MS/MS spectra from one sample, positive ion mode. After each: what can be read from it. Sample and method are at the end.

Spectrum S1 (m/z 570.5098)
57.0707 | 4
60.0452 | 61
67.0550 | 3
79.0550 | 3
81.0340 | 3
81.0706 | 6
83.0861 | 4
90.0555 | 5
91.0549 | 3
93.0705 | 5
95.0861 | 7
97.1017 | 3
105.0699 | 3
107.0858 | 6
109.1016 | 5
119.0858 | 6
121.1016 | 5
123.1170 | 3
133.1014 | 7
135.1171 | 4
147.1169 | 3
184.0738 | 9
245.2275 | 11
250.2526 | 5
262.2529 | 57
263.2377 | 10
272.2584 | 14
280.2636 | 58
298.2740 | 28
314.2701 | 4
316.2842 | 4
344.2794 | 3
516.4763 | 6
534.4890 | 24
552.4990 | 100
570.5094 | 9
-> Fragment formulas: 552.4990 C34H66NO4+, 534.4890 C34H64NO3+, 298.2740 C18H36NO2+, 280.2636 C18H34NO+, 262.2529 C18H32N+, 60.0452 C2H6NO+. Ion formula C34H68NO5+; adduct and structure open. Confidence 1.00. Elutes at 464 s.

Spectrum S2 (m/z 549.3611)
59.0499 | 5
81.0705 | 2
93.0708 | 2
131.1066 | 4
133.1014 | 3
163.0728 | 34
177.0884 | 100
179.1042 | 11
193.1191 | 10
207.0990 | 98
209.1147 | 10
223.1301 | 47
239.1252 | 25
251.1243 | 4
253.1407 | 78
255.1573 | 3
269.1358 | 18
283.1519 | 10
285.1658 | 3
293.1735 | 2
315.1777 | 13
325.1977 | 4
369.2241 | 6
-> No annotation. Elutes at 459 s.

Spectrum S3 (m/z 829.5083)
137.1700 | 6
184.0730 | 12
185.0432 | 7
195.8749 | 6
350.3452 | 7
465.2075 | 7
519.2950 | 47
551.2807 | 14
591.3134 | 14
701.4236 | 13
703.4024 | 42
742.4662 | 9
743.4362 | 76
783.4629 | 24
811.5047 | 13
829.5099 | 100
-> Unknown. Elutes at 447 s.

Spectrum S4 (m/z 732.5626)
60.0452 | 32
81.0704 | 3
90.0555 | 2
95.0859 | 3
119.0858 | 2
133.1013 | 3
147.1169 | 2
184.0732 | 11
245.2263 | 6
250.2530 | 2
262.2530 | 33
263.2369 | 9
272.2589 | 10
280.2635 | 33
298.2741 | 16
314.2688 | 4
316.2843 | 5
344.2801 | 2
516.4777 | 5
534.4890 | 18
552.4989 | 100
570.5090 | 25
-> Assigned ions: 552.4989 C34H66NO4+, 280.2635 C18H34NO+, 262.2530 C18H32N+, 60.0452 C2H6NO+. Likely formula C40H77NO10 ([M+H]+, ion C40H78NO10+). Likely class: Sphingolipids. Confidence 0.99. Elutes at 465 s.

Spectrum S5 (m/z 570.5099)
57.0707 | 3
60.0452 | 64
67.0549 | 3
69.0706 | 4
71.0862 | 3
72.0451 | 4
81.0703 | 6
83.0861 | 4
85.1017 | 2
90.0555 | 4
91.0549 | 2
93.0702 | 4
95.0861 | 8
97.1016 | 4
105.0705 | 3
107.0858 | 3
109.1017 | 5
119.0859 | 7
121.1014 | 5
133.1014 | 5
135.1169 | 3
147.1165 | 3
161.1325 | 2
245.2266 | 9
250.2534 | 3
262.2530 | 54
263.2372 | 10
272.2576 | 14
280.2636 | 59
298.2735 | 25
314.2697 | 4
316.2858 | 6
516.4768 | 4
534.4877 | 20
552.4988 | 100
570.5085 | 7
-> Assigned ions: 552.4988 C34H66NO4+, 280.2636 C18H34NO+, 60.0452 C2H6NO+. Ion formula C34H68NO5+; adduct and structure open. Confidence 1.00. Elutes at 465 s.

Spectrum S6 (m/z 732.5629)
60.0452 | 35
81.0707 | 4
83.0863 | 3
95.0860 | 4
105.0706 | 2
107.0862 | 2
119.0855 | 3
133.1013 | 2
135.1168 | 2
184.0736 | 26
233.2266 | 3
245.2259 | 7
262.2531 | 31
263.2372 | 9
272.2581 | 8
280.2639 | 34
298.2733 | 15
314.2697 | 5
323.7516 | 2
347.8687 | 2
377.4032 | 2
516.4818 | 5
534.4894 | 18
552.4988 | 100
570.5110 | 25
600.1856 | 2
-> Main product ions: 552.4988 C34H66NO4+, 280.2639 C18H34NO+, 60.0452 C2H6NO+. Likely formula C40H77NO10 ([M+H]+, ion C40H78NO10+). Likely class: Sphingolipids. Confidence 0.99. Elutes at 463 s.

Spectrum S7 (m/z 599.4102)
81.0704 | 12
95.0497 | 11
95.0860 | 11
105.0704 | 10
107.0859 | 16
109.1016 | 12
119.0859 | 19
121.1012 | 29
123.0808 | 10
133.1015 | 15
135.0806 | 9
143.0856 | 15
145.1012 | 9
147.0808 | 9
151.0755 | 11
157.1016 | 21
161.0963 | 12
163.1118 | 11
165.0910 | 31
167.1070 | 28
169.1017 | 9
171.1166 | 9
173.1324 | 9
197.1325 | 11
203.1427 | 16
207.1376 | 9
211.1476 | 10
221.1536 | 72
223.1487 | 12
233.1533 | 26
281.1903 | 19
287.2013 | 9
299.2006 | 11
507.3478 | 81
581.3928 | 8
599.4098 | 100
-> Fragment formulas: 507.3478 C33H47O4+, 233.1533 C15H21O2+, 221.1536 C14H21O2+, 167.1070 C10H15O2+, 165.0910 C10H13O2+, 121.1012 C9H13+. Ion formula C40H55O4+; adduct and structure open. Confidence 0.95. Elutes at 439 s.

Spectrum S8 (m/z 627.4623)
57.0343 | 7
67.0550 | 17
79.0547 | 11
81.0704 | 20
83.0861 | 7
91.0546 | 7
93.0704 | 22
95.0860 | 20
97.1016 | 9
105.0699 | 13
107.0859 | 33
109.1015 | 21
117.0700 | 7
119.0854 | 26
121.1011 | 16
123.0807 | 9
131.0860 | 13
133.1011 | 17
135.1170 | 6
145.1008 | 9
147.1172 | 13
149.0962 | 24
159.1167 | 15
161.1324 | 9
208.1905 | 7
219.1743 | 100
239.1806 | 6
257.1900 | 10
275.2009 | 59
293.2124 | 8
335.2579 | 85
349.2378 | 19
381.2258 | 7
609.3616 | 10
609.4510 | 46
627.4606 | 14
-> Main product ions: 335.2579 C21H35O3+, 219.1743 C15H23O+. Best ion formula, uncertain: C39H63O6+. Confidence 0.76. Elutes at 445 s.

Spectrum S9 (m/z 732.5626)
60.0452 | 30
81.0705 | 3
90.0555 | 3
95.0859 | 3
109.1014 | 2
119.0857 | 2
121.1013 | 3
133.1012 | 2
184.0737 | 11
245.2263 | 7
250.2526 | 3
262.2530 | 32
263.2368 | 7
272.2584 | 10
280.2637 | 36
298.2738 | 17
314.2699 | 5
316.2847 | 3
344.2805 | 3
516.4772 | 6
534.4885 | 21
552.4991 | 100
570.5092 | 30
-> Fragments: 570.5092 C34H68NO5+, 552.4991 C34H66NO4+, 534.4885 C34H64NO3+, 280.2637 C18H34NO+, 262.2530 C18H32N+, 60.0452 C2H6NO+. Likely formula C40H77NO10 ([M+H]+, ion C40H78NO10+). Confidence 0.99. Elutes at 466 s.

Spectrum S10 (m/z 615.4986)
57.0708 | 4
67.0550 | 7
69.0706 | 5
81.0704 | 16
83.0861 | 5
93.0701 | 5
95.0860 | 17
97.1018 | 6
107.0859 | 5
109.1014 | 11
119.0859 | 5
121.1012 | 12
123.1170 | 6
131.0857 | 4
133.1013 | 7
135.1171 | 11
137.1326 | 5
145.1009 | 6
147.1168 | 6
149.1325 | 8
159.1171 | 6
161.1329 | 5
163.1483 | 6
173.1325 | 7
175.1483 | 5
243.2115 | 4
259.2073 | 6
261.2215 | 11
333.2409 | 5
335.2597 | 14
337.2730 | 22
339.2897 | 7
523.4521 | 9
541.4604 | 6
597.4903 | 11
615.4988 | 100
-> Assigned ions: 337.2730 C21H37O3+, 335.2597 C21H35O3+, 95.0860 C7H11+, 81.0704 C6H9+. Likely formula C39H66O5 ([M+H]+, ion C39H67O5+). Likely class: Glycerolipids. Confidence 0.95. Elutes at 466 s.

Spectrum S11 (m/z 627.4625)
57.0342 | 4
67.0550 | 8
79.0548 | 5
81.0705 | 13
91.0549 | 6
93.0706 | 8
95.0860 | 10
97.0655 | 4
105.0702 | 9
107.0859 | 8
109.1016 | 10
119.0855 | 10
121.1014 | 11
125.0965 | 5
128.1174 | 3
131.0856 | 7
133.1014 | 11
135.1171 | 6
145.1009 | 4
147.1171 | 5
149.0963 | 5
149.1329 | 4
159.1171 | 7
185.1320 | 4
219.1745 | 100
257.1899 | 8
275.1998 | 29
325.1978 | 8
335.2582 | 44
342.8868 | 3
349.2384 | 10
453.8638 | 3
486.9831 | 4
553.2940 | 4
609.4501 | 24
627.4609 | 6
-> Best ion formula, uncertain: C39H63O6+. Confidence 0.76. Elutes at 443 s.

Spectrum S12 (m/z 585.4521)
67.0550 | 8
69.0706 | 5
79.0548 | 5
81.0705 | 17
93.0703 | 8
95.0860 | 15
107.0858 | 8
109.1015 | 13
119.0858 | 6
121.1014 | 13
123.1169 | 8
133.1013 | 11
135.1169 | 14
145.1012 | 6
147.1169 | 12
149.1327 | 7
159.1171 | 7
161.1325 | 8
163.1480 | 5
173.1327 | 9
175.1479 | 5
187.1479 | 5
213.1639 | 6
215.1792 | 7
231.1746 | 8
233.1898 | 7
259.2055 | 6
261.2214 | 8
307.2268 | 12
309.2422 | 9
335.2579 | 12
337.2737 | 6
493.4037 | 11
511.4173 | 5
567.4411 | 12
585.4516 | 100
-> Ion formula C37H61O5+; adduct and structure open. Confidence 0.96. Elutes at 457 s.

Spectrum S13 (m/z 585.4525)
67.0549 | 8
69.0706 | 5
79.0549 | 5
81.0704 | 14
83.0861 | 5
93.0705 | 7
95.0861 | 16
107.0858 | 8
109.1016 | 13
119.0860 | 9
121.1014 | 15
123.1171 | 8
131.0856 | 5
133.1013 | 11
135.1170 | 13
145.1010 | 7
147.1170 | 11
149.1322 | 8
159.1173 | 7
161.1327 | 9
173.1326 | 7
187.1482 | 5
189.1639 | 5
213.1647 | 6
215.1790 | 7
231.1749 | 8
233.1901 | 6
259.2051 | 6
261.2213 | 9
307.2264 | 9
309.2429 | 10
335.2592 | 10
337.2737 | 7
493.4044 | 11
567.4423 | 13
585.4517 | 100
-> Main product ions: 135.1170 C10H15+, 121.1014 C9H13+, 95.0861 C7H11+, 81.0704 C6H9+. Ion formula C37H61O5+; adduct and structure open. Confidence 0.96. Elutes at 456 s.

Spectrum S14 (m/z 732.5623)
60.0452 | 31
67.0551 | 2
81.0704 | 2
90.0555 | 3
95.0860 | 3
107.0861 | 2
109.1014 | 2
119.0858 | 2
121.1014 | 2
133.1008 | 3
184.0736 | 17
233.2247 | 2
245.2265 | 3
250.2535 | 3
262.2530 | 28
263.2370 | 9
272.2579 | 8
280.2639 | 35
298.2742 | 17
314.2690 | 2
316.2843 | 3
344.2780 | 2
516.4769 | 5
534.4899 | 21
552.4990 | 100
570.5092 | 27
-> Main product ions: 552.4990 C34H66NO4+, 280.2639 C18H34NO+. Likely formula C40H77NO10 ([M+H]+, ion C40H78NO10+). Confidence 0.99. Elutes at 464 s.

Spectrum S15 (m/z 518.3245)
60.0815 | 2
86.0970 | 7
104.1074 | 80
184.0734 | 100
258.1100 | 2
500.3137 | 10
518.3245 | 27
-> Fragments: 500.3137 C26H47NO6P+, 184.0734 C5H15NO4P+, 104.1074 C5H14NO+. Level 3: LPC 18:3 | C26H48NO7P | [M+H]+. Elutes at 456 s.

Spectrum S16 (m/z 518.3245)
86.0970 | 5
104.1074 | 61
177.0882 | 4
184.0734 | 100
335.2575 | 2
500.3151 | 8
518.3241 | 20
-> Assigned ions: 184.0734 C5H15NO4P+, 104.1074 C5H14NO+. [M+H]+ of LPC 18:3, C26H48NO7P (rule-based lipid annotation). Elutes at 457 s.

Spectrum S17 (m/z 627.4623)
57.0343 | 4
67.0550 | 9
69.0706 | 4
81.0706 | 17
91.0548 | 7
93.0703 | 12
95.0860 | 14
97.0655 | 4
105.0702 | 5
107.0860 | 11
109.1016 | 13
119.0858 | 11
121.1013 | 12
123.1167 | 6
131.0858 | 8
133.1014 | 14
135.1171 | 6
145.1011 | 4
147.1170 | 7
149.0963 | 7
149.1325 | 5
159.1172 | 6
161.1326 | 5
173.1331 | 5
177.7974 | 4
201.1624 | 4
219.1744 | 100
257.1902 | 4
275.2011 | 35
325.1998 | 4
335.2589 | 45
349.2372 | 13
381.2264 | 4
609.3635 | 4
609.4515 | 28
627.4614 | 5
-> Main product ions: 609.4515 C39H61O5+, 335.2589 C21H35O3+, 275.2011 C18H27O2+, 219.1744 C15H23O+, 95.0860 C7H11+, 81.0706 C6H9+. Ion formula C39H63O6+; adduct and structure open. Confidence 0.94. Elutes at 444 s.

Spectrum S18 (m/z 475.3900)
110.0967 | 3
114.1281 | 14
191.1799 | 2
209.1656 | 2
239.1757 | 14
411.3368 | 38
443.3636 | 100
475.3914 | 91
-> Main product ions: 443.3636 C28H47N2O2+, 411.3368 C27H43N2O+, 239.1757 C13H23N2O2+, 114.1281 C7H16N+. Likely formula C29H50N2O3 ([M+H]+, ion C29H51N2O3+). Confidence 0.71. Elutes at 441 s.

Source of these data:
Organism: Elettaria cardamomum
Mass spectrometer: Orbitrap Fusion
Run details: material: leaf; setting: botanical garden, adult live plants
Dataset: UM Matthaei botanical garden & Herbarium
